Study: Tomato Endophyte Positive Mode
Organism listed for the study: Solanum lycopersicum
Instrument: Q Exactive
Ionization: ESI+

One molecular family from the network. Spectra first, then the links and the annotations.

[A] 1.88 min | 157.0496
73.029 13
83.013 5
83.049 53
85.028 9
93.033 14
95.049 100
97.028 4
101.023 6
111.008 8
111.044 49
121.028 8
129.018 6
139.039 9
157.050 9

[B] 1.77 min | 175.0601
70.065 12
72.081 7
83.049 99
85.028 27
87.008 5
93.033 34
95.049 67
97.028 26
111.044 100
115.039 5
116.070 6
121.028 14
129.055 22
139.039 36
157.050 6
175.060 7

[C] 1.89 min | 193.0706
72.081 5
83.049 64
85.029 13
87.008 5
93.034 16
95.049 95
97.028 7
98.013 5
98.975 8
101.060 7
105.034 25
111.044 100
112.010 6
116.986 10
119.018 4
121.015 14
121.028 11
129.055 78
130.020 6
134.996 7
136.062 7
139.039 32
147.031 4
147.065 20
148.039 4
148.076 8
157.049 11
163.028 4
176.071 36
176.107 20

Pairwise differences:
B vs A: delta m/z 18.010, +H2O
C vs B: delta m/z 18.011, +H2O

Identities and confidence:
B: [M+H-H2O]+, C7H12O6, O=C(O)C1(O)CC(O)C(O)C(O)C1, Quinic acid [level 2]. (Organooxygen compounds)
A: Likely formula C7H8O4 ([M+H]+, ion C7H9O4+).
C: Formula C7H12O6, ion [M+H]+. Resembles Quinic acid (O=C(O)C1(O)CC(O)C(O)C(O)C1) but not peak for peak; possibly an isomer. (Organic oxygen compounds > Organooxygen compounds)
